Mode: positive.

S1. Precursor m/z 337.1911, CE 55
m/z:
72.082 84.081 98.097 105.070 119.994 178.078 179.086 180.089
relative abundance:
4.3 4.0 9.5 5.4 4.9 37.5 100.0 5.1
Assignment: Level 4: C21H25N2O2+. RT = 397 s.
Annotated peaks: m/z 72.082 C4H10N+; m/z 84.081 C5H10N+; m/z 98.097 C6H12N+; m/z 105.070 C8H9+; m/z 178.078 C14H10+•; m/z 179.086 C14H11+

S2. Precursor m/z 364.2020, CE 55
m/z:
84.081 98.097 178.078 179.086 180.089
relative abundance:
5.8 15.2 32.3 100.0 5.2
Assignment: Tentative composition C22H26N3O2+. RT = 398 s.
Annotated peaks: m/z 84.081 C5H10N+; m/z 98.097 C6H12N+; m/z 178.078 C14H10+•; m/z 179.086 C14H11+

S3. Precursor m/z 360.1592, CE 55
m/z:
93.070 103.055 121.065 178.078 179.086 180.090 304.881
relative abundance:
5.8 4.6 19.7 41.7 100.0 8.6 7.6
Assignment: Composition C23H22NO3+; not identified further. Class: Fluorenes. RT = 399 s.
Annotated peaks: m/z 93.070 C7H9+; m/z 103.055 C8H7+; m/z 121.065 C8H9O+; m/z 178.078 C14H10+•; m/z 179.086 C14H11+

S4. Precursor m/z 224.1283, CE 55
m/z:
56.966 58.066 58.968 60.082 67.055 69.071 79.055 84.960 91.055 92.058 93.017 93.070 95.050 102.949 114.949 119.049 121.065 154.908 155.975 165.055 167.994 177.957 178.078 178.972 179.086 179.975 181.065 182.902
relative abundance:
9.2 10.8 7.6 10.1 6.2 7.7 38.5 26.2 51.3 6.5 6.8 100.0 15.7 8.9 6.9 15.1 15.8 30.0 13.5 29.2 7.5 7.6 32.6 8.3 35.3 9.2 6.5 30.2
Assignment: Composition C12H18NO3+; not identified further. RT = 399 s.
Annotated peaks: m/z 58.066 C3H8N+; m/z 60.082 C3H10N+; m/z 67.055 C5H7+; m/z 69.071 C5H9+; m/z 79.055 C6H7+; m/z 91.055 C7H7+; m/z 93.070 C7H9+; m/z 95.050 C6H7O+; m/z 119.049 C8H7O+; m/z 121.065 C8H9O+; m/z 165.055 C9H9O3+ (C3H9N lost)

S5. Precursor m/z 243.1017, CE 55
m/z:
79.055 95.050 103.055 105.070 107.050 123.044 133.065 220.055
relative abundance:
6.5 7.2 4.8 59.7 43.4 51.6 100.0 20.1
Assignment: C15H15O3+; most likely C15H14O3 as [M+H]+. No structure assigned. Class: Isoflavonoids. RT = 404 s.
Structure candidates for C15H14O3 [M+H]+, most likely first: Equol, Oc1ccc(C2COc3cc(O)ccc3C2)cc1 0.30; 3-(3-hydroxyphenyl)-3,4-dihydro-2H-1-benzopyran-7-ol, Oc1cccc(C2COc3cc(O)ccc3C2)c1 0.04; not listed 0.66
Annotated peaks: m/z 79.055 C6H7+; m/z 95.050 C6H7O+; m/z 103.055 C8H7+; m/z 105.070 C8H9+; m/z 107.050 C7H7O+; m/z 123.044 C7H7O2+; m/z 133.065 C9H9O+

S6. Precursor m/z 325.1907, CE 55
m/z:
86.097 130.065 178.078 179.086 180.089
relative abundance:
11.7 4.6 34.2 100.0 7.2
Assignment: Composition C20H25N2O2+; not identified further. Class: Fluorenes. RT = 404 s.
Annotated peaks: m/z 86.097 C5H12N+; m/z 130.065 C9H8N+; m/z 178.078 C14H10+•; m/z 179.086 C14H11+

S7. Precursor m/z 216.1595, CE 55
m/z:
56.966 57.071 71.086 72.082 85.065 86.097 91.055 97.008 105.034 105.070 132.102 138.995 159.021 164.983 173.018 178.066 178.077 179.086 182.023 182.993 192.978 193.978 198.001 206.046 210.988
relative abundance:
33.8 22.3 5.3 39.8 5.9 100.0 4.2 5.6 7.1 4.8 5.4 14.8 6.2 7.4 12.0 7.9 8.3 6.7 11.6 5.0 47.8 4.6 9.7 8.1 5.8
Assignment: C11H22NO3+; most likely C11H21NO3 as [M+H]+. No structure assigned. RT = 406 s.
Annotated peaks: m/z 57.071 C4H9+; m/z 71.086 C5H11+; m/z 72.082 C4H10N+; m/z 85.065 C5H9O+; m/z 86.097 C5H12N+; m/z 91.055 C7H7+; m/z 105.034 C7H5O+; m/z 105.070 C8H9+; m/z 132.102 C6H14NO2+ (C5H8O lost)

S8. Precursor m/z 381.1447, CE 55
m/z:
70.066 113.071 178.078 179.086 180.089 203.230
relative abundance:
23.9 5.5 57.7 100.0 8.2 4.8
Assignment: Tentative composition C21H21N2O5+. Class: Fluorenes. RT = 409 s.
Structure candidates for C21H22N2O6 [M+H-H2O]+, most likely first: O=C(O)NCCCC(NC(=O)OCC1c2ccccc2-c2ccccc21)C(=O)O (in silico) 0.17; not listed 0.83
Annotated peaks: m/z 70.066 C4H8N+; m/z 113.071 C5H9N2O+; m/z 178.078 C14H10+•; m/z 179.086 C14H11+

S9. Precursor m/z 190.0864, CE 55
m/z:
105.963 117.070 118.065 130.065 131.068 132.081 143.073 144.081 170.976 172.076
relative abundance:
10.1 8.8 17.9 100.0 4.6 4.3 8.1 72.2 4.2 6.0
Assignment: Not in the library, but it fragments like 2-hydroxy-3-(1H-indol-3-yl)butanoic acid (CC(c1c[nH]c2ccccc12)C(O)C(=O)O) offset by -30.0106 = -CH2O. 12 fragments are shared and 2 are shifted. Likely C11H11NO2, observed as [M+H]+. The scaffold is a hypothesis. RT = 412 s.
Annotated peaks: m/z 118.065 C8H8N+ (C3H4O2 lost); m/z 130.065 C9H8N+ (C2H4O2 lost); m/z 132.081 C9H10N+ (C2H2O2 lost); m/z 144.081 C10H10N+ (CH2O2 lost); m/z 172.076 C11H10NO+ (H2O lost)

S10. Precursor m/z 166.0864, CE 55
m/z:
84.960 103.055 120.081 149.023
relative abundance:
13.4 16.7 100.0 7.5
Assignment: Putatively Phenylalanine (C9H11NO2, [M+H]+): NC(Cc1ccccc1)C(=O)O. RT = 413 s.
Annotated peaks: m/z 103.055 C8H7+ (CH5NO2 lost); m/z 120.081 C8H10N+ (CH2O2 lost)

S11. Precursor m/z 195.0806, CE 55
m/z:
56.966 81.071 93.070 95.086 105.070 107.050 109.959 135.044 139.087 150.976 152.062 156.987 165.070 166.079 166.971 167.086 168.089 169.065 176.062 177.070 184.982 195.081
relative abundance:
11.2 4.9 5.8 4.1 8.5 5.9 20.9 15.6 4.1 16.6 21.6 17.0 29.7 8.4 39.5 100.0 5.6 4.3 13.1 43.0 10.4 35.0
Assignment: Composition C14H11O+; not identified further. RT = 414 s.
Annotated peaks: m/z 107.050 C7H7O+ (C7H4 lost); m/z 152.062 C12H8+•; m/z 165.070 C13H9+ (CH2O lost); m/z 167.086 C13H11+ (CO lost); m/z 169.065 C12H9O+ (C2H2 lost); m/z 176.062 C14H8+•; m/z 177.070 C14H9+ (H2O lost); m/z 195.081 C14H11O+ precursor

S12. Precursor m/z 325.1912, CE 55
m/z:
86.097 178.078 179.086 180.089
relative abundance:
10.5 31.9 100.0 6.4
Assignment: Composition C20H25N2O2+; not identified further. RT = 415 s.
Annotated peaks: m/z 86.097 C5H12N+; m/z 178.078 C14H10+•; m/z 179.086 C14H11+

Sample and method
Organism or sample type: Bacteroides thetaiotaomicron
Mass spectrometer: Thermo Q-Exactive HF
Preparation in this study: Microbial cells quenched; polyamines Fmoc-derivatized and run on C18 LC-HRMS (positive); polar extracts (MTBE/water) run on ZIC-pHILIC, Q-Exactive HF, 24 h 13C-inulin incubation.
Sample: material: microbial cells; strain: ATCC 29148; method: Fmoc-derivatization-LC-HRMS; treatment: 13C-labelled inulin tracer; time: 24 h
Study: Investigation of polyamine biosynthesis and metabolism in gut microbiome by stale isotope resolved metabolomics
